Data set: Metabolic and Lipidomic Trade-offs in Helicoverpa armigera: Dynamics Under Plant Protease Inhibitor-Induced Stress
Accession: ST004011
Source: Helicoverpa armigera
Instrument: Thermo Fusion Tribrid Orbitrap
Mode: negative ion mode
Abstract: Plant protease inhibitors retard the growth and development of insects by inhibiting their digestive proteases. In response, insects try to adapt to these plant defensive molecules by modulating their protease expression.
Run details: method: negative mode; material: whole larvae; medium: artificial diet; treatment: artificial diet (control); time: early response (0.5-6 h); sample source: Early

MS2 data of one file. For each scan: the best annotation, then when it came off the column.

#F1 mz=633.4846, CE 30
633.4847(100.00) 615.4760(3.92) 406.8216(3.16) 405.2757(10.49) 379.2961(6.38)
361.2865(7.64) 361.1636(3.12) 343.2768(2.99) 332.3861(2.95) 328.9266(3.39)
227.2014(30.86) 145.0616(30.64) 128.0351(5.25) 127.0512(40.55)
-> The ion is C37H65N2O6-. Retention time: 8.7 min.
Peaks:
- 127.0512 = C5H7N2O2-
- 128.0351 = C5H6NO3-
- 145.0616 = C5H9N2O3-
- 227.2014 = C14H27O2-
- 343.2768 = C22H35N2O-
- 361.2865 = C22H37N2O2-
- 379.2961 = C22H39N2O3-
- 405.2757 = C23H37N2O4-
- 615.4760 = C37H63N2O5-
- 633.4847 = C37H65N2O6- (precursor)

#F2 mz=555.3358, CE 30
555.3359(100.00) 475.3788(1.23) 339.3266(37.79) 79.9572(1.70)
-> Ion C30H51O7S-, likely [M-H]- of C30H52O7S; structure open. Retention time: 8.8 min.
Peaks:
- 339.3266 = C22H43O2-
- 555.3359 = C30H51O7S- (precursor)

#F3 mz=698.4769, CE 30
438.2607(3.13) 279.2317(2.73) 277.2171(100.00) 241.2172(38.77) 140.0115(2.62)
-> Head-group and chain ions give phosphatidylethanolamine: PE 15:0_18:3, C38H70NO8P, [M-H]-. Retention time: 10.0 min.
Peaks:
- 241.2172 = C15H29O2-
- 277.2171 = C18H29O2-

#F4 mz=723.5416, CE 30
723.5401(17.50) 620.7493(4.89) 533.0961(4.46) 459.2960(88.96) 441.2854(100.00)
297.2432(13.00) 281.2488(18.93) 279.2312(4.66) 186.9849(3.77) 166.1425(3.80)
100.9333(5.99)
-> Best ion formula, uncertain: C42H75O9-. Retention time: 9.2 min.
Peaks:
- 281.2488 = C18H33O2-
- 297.2432 = C18H33O3-
- 441.2854 = C24H41O7-
- 459.2960 = C24H43O8-
- 723.5401 = C42H75O9- (precursor)

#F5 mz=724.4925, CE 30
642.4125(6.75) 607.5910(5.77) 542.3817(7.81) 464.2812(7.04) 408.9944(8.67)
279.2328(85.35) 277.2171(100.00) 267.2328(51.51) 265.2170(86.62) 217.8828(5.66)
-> Ion C40H71NO8P-, likely [M-H]- of C40H72NO8P; structure open. Retention time: 10.1 min.
Peaks:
- 265.2170 = C17H29O2-
- 267.2328 = C17H31O2-
- 277.2171 = C18H29O2-
- 279.2328 = C18H31O2-
- 542.3817 = C26H57NO8P-
- 642.4125 = C34H61NO8P-

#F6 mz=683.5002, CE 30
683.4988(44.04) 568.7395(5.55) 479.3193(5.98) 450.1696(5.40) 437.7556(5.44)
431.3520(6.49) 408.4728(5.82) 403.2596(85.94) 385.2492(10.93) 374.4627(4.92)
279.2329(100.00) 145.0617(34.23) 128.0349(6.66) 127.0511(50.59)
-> The ion is C41H67N2O6-. Likely class: Carboxylic acids and derivatives. Retention time: 8.8 min.
Peaks:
- 127.0511 = C5H7N2O2-
- 128.0349 = C5H6NO3-
- 145.0617 = C5H9N2O3-
- 279.2329 = C18H31O2-
- 385.2492 = C23H33N2O3-
- 403.2596 = C23H35N2O4-
- 431.3520 = C28H47O3-
- 683.4988 = C41H67N2O6- (precursor)

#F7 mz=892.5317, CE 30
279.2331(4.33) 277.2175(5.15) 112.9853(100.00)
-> The ion is C46H80NNaO12P-. Another ion of the same compound would help confirm this. Retention time: 10.0 min.
Peaks:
- 112.9853 = C2H2NaO4-
- 277.2175 = C18H29O2-
- 279.2331 = C18H31O2-

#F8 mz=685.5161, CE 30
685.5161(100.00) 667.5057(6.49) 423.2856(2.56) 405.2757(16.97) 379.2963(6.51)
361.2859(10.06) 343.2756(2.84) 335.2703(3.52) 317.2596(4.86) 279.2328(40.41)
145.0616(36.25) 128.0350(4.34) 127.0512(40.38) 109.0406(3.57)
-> The ion is C41H69N2O6-. Likely class: Carboxylic acids and derivatives. Retention time: 8.9 min.
Peaks:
- 109.0406 = C5H5N2O-
- 127.0512 = C5H7N2O2-
- 128.0350 = C5H6NO3-
- 145.0616 = C5H9N2O3-
- 279.2328 = C18H31O2-
- 317.2596 = C20H33N2O-
- 335.2703 = C20H35N2O2-
- 343.2756 = C22H35N2O-
- 361.2859 = C22H37N2O2-
- 379.2963 = C22H39N2O3-
- 405.2757 = C23H37N2O4-
- 423.2856 = C23H39N2O5-
- 667.5057 = C41H67N2O5-
- 685.5161 = C41H69N2O6- (precursor)

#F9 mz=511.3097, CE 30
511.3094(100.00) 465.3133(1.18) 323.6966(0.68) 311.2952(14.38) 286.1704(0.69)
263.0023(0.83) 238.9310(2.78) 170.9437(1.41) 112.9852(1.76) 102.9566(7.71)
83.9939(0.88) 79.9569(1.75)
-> The ion is C28H47O6S-. Another ion of the same compound would help confirm this. Retention time: 7.8 min.
Peaks:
- 311.2952 = C20H39O2-
- 511.3094 = C28H47O6S- (precursor)

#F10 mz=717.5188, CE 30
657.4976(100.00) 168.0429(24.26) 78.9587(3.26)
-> The ion is C38H74N2O8P-. Likely class: Sphingolipids. Retention time: 9.5 min.
Peaks:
- 168.0429 = C4H11NO4P-
- 657.4976 = C36H70N2O6P-

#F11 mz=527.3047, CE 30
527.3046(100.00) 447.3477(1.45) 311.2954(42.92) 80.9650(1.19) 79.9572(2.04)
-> The ion is C28H47O7S-. Retention time: 7.9 min.
Peaks:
- 311.2954 = C20H39O2-
- 527.3046 = C28H47O7S- (precursor)

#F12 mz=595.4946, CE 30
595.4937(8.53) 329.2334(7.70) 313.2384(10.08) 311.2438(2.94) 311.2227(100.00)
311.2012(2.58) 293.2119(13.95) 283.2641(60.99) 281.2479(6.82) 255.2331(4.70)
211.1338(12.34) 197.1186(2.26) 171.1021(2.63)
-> The ion is C36H67O6-. Likely class: Fatty Acyls. Retention time: 10.0 min.
Peaks:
- 211.1338 = C12H19O3-
- 255.2331 = C16H31O2-
- 281.2479 = C18H33O2-
- 283.2641 = C18H35O2-
- 293.2119 = C18H29O3-
- 311.2227 = C18H31O4-
- 313.2384 = C18H33O4-
- 329.2334 = C18H33O5-
- 595.4937 = C36H67O6- (precursor)

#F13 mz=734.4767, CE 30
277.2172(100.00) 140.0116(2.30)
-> Ion C41H69NO8P-, likely [M-H]- of C41H70NO8P; structure open. Likely class: Glycerophospholipids. Retention time: 9.2 min.
Peaks:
- 277.2172 = C18H29O2-

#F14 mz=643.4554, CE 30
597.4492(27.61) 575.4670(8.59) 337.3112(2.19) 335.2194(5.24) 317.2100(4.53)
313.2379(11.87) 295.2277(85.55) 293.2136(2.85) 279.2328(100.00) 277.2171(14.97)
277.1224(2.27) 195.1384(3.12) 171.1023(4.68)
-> The ion is C37H64NaO7-. Another ion of the same compound would help confirm this. Retention time: 9.5 min.
Peaks:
- 171.1023 = C9H15O3-
- 277.2171 = C18H29O2-
- 279.2328 = C18H31O2-
- 295.2277 = C18H31O3-
- 313.2379 = C18H33O4-
- 317.2100 = C18H30NaO3-
- 335.2194 = C18H32NaO4-
- 597.4492 = C36H62NaO5-

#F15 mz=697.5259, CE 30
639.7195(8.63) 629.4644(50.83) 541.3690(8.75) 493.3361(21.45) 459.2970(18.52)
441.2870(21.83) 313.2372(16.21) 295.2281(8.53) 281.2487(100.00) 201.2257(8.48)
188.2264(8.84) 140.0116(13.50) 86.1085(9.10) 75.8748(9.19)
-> The ion is best explained as C40H73O9-. Retention time: 9.4 min.
Peaks:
- 140.0116 = C6H4O4-•
- 281.2487 = C18H33O2-
- 295.2281 = C18H31O3-
- 313.2372 = C18H33O4-
- 441.2870 = C24H41O7-
- 459.2970 = C24H43O8-
- 493.3361 = C25H49O9-
- 629.4644 = C35H65O9-

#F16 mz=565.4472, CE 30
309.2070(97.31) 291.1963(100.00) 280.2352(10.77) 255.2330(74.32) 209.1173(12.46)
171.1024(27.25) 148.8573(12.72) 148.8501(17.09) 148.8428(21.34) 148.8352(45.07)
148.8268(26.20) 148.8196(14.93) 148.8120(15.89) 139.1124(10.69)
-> The ion is C34H61O6-. Retention time: 8.7 min.
Peaks:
- 139.1124 = C9H15O-
- 171.1024 = C9H15O3-
- 209.1173 = C12H17O3-
- 255.2330 = C16H31O2-
- 291.1963 = C18H27O3-
- 309.2070 = C18H29O4-

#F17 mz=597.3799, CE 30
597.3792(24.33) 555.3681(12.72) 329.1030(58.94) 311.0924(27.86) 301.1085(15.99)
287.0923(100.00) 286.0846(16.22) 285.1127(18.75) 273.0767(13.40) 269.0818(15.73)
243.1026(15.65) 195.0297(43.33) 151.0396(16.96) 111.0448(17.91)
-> Best ion formula, uncertain: C36H53O7-. Retention time: 7.7 min.
Peaks:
- 111.0448 = C6H7O2-
- 151.0396 = C8H7O3-
- 195.0297 = C9H7O5-
- 243.1026 = C15H15O3-
- 269.0818 = C16H13O4-
- 273.0767 = C15H13O5-
- 285.1127 = C17H17O4-
- 286.0846 = C16H14O5-•
- 287.0923 = C16H15O5-
- 301.1085 = C17H17O5-
- 311.0924 = C18H15O5-
- 329.1030 = C18H17O6-
- 555.3681 = C34H51O6-
- 597.3792 = C36H53O7- (precursor)

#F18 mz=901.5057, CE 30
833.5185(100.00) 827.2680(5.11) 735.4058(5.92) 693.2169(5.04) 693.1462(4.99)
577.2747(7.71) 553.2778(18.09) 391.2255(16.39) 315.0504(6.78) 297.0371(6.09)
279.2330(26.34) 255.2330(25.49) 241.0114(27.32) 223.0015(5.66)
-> Lipid PI 34:2 (C43H79O13P, [M-H+HCOONa]-); chains and positions are not fixed. Another ion of the same compound would help confirm this. Retention time: 9.9 min.
Peaks:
- 255.2330 = C16H31O2-
- 279.2330 = C18H31O2-
- 315.0504 = C16H11O7-
- 577.2747 = C25H47NaO11P-

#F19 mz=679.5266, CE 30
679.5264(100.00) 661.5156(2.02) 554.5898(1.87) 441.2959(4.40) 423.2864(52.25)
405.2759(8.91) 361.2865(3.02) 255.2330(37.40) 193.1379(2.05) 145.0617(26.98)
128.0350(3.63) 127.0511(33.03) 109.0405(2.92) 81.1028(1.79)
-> The ion is C39H71N2O7-. Likely class: Carboxylic acids and derivatives. Retention time: 8.5 min.
Peaks:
- 109.0405 = C5H5N2O-
- 127.0511 = C5H7N2O2-
- 128.0350 = C5H6NO3-
- 145.0617 = C5H9N2O3-
- 255.2330 = C16H31O2-
- 361.2865 = C22H37N2O2-
- 405.2759 = C23H37N2O4-
- 423.2864 = C23H39N2O5-
- 441.2959 = C23H41N2O6-
- 679.5264 = C39H71N2O7- (precursor)

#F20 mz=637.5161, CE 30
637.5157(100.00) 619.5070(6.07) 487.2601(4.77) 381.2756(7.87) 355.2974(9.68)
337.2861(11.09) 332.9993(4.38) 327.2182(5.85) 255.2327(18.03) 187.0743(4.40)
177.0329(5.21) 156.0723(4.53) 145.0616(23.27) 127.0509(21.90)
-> Ion C37H69N2O6-, likely [M-H]- of C37H70N2O6; structure open. Retention time: 10.0 min.
Ranked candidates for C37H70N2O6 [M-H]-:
- CCCCCCCCCCCCCCCC(=O)OCCCCCCCCCCCCCCCC(=O)NC(CCC(N)=O)C(=O)O (in silico) (0.09)
- CCCCCCCCCCCCCCCC(=O)OC(CCCCCCCC)CCCCCCC(=O)NC(CCC(N)=O)C(=O)O (in silico) (0.09)
- CCCCCCCCCCCCCCCC(=O)OC(CCCCCCCCCCCCC)CC(=O)NC(CCC(N)=O)C(=O)O (in silico) (0.03)
- none of these (0.79)
Peaks:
- 127.0509 = C5H7N2O2-
- 145.0616 = C5H9N2O3-
- 255.2327 = C16H31O2-
- 327.2182 = C18H31O5-
- 337.2861 = C20H37N2O2-
- 355.2974 = C20H39N2O3-
- 381.2756 = C21H37N2O4-
- 619.5070 = C37H67N2O5-
- 637.5157 = C37H69N2O6- (precursor)

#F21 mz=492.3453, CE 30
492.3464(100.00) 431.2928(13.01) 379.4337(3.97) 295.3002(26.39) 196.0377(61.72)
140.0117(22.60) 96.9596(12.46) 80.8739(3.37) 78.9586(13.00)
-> The ion is C25H51NO6P-. Retention time: 7.7 min.
Peaks:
- 78.9586 = O3P-
- 140.0117 = C2H7NO4P-
- 196.0377 = C5H11NO5P-
- 295.3002 = C20H39O-
- 431.2928 = C23H44O5P-
- 492.3464 = C25H51NO6P- (precursor)

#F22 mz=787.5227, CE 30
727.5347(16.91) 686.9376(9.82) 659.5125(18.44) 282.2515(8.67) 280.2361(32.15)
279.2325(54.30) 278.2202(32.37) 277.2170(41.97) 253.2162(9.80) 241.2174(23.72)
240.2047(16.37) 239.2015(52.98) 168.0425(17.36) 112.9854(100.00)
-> The ion is C39H77N2NaO10P-. Another ion of the same compound would help confirm this. Retention time: 10.2 min.
Peaks:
- 112.9854 = C2H2NaO4-
- 239.2015 = C15H27O2-
- 241.2174 = C15H29O2-
- 253.2162 = C16H29O2-
- 277.2170 = C18H29O2-
- 279.2325 = C18H31O2-

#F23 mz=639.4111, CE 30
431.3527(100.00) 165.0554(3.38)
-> The ion is C35H59O10-. Retention time: 8.9 min.
Peaks:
- 431.3527 = C28H47O3-

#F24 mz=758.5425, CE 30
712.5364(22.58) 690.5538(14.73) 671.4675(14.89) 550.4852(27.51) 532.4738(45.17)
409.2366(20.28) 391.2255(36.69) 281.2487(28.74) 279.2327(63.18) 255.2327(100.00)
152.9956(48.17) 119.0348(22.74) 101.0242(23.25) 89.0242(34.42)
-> The ion is C41H76NO11-. Retention time: 10.2 min.
Peaks:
- 89.0242 = C3H5O3-
- 101.0242 = C4H5O3-
- 119.0348 = C4H7O4-
- 255.2327 = C16H31O2-
- 279.2327 = C18H31O2-
- 281.2487 = C18H33O2-
- 409.2366 = C26H33O4-
- 532.4738 = C34H62NO3-
- 550.4852 = C34H64NO4-
- 712.5364 = C40H74NO9-

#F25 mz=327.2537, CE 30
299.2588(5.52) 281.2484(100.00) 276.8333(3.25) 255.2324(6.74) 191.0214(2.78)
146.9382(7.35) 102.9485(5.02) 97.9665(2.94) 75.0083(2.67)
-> The ion is C19H35O4-. Retention time: 7.3 min.
Peaks:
- 255.2324 = C16H31O2-
- 281.2484 = C18H33O2-
- 299.2588 = C18H35O3-

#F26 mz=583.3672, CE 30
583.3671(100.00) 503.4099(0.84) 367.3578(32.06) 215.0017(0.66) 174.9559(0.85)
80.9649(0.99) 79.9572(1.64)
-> Ion C32H55O7S-, likely [M-H]- of C32H56O7S; structure open. Retention time: 9.7 min.
Ranked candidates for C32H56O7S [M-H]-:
- CCCCCCCCCCCCCCCCCCCCCCCC(=O)OCCc1ccc(O)c(OS(=O)(=O)O)c1 (in silico) (0.11)
- CCCCCCCCCCCCCCCCCCCCCCCC(=O)OCCc1ccc(OS(=O)(=O)O)c(O)c1 (in silico) (0.03)
- none of these (0.86)
Peaks:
- 367.3578 = C24H47O2-
- 583.3671 = C32H55O7S- (precursor)

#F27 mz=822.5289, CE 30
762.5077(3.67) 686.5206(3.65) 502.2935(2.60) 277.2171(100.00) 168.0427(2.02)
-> phosphatidylcholine; PC 18:3_18:3; C44H76NO8P; [M+HCOO]-. Retention time: 9.2 min.
Peaks:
- 277.2171 = C18H29O2-

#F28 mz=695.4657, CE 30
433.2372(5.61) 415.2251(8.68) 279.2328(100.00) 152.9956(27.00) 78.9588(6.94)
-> Fragments are those of a phosphatidic acid. Mass fits PA 18:2_18:2, C39H69O8P, as [M-H]-. Retention time: 10.0 min.
Peaks:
- 78.9588 = O3P-
- 152.9956 = C3H6O5P-
- 279.2328 = C18H31O2-
- 415.2251 = C21H36O6P-
- 433.2372 = C21H38O7P-

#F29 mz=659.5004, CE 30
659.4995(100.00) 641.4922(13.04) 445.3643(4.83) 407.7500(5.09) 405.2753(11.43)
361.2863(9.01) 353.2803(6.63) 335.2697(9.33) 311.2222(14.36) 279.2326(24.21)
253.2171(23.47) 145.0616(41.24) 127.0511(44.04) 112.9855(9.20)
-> Ion C39H67N2O6-, likely [M-H]- of C39H68N2O6; structure open. Retention time: 8.8 min.
Ranked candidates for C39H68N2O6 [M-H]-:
- CCCCCC=CCC=CCCCCCCCC(=O)OC(C=CCCCCCC)CCCCCCC(=O)NC(CCC(N)=O)C(=O)O (in silico) (0.15)
- CCCCCC=CCC=CC(CCCCCCC(=O)NC(CCC(N)=O)C(=O)O)OC(=O)CCCCCCCC=CCCCCCC (in silico) (0.06)
- none of these (0.79)
Peaks:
- 127.0511 = C5H7N2O2-
- 145.0616 = C5H9N2O3-
- 253.2171 = C16H29O2-
- 279.2326 = C18H31O2-
- 311.2222 = C18H31O4-
- 335.2697 = C20H35N2O2-
- 353.2803 = C20H37N2O3-
- 361.2863 = C22H37N2O2-
- 405.2753 = C23H37N2O4-
- 445.3643 = C24H49N2O5-
- 641.4922 = C39H65N2O5-
- 659.4995 = C39H67N2O6- (precursor)

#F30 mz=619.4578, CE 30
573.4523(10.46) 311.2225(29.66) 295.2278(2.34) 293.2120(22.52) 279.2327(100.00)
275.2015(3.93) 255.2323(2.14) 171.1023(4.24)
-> The ion is C37H63O7-. Another ion of the same compound would help confirm this. Retention time: 9.9 min.
Peaks:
- 171.1023 = C9H15O3-
- 279.2327 = C18H31O2-
- 293.2120 = C18H29O3-
- 311.2225 = C18H31O4-
- 573.4523 = C36H61O5-

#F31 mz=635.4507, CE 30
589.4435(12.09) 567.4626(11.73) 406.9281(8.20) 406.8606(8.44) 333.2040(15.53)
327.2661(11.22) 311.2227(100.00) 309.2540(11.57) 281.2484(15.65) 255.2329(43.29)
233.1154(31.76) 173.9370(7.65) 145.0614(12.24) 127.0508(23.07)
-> The ion is C35H64NaO8-. Another ion of the same compound would help confirm this. Retention time: 9.2 min.
Peaks:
- 233.1154 = C12H18NaO3-
- 255.2329 = C16H31O2-
- 281.2484 = C18H33O2-
- 311.2227 = C18H31O4-
- 327.2661 = C21H36NaO-
- 333.2040 = C18H30NaO4-
- 589.4435 = C34H62NaO6-
